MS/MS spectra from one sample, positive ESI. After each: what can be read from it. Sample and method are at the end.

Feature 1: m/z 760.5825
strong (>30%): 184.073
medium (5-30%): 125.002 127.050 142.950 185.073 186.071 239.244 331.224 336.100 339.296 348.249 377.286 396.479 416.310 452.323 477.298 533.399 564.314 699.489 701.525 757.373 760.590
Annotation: Fragments are those of a phosphatidylcholine. Mass fits PC 34:1, C42H82NO8P, as [M+H]+. RT 495 s.
Assigned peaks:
  760.590 C42H83NO8P+ (precursor)
  533.399 C29H58O6P+
  477.298 C24H46O7P+

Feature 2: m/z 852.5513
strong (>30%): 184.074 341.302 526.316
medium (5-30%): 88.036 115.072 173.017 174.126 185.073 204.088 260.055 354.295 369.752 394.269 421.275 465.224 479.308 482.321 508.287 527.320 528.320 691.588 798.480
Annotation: Fragments are those of a phosphatidylcholine. Mass fits PC 42:11, C50H78NO8P, as [M+H]+. RT 443 s.
Assigned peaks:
  691.588 C46H77NO3+•
  465.224 C35H29O+
  421.275 C28H37O3+
  394.269 C19H41NO5P+
  260.055 C13H10NO5+

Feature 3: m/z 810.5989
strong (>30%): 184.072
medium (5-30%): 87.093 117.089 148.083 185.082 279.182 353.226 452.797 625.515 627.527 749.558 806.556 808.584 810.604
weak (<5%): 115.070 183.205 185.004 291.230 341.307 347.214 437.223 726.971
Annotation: Fragments are those of a phosphatidylcholine. Mass fits PC 38:4, C46H84NO8P, as [M+H]+. Only the total of carbons and double bonds is known. RT 589 s.
Assigned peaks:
  810.604 C46H85NO8P+ (precursor)
  625.515 C34H74O7P+
  437.223 C27H34O3P+

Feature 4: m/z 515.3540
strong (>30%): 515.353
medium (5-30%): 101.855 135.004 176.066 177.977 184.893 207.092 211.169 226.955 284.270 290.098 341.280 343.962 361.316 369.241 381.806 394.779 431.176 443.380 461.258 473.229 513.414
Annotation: Unassigned. RT 736 s.

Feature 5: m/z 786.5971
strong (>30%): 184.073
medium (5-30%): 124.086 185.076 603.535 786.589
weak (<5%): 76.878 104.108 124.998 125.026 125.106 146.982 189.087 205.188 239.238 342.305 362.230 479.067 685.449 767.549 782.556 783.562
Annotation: Composition C44H85NO8P+; not identified further. Class: Glycerophospholipids. RT 589 s.
Assigned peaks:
  603.535 C39H71O4+

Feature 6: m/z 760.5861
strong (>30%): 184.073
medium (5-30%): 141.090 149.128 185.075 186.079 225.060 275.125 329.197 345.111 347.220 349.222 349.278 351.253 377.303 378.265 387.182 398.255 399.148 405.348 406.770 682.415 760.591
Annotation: PC 34:1, C42H82NO8P, [M+H]+; phosphatidylcholine by its class-specific fragments. RT 485 s.
Assigned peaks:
  760.591 C42H83NO8P+ (precursor)
  405.348 C23H50O3P+
  378.265 C22H36NO4+
  351.253 C21H35O4+
  347.220 C21H31O4+
  275.125 C9H24O7P+
  141.090 C8H13O2+

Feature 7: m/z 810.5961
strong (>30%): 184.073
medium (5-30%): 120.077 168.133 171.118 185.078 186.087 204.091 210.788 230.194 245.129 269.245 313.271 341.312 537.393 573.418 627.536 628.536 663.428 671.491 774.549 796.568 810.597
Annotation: phosphatidylcholine; PC 38:4; C46H84NO8P; [M+H]+. RT 527 s.
Assigned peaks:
  810.597 C46H85NO8P+ (precursor)
  671.491 C37H70NO7P+•
  627.536 C41H71O4+
  537.393 C28H58O7P+
  171.118 C13H15+

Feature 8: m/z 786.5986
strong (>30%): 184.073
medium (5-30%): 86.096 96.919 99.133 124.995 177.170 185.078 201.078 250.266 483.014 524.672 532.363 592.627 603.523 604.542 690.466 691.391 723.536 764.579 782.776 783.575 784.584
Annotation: Fragments are those of a phosphatidylcholine. Mass fits PC 36:2, C44H84NO8P, as [M+H]+. Sum composition; the individual chains are not resolved. RT 799 s.
Assigned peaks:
  723.536 C42H76O7P+ loss of C2H9NO
  201.078 C12H11NO2+•
  86.096 C5H12N+

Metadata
Source: Mus musculus
Mass spectrometer: maXis
Study design: Metabolomes of organs from germ-free and specific pathogen free female mice were profiled to see how the microbiota shapes the chemistry of many body sites. Tissues were extracted with ethanol-water or methanol-water, with blanks and pooled mixes included.
Genotype: specific pathogen free
Health: healthy
Extract: ethanol-water (9:1)
Sex: female
Method: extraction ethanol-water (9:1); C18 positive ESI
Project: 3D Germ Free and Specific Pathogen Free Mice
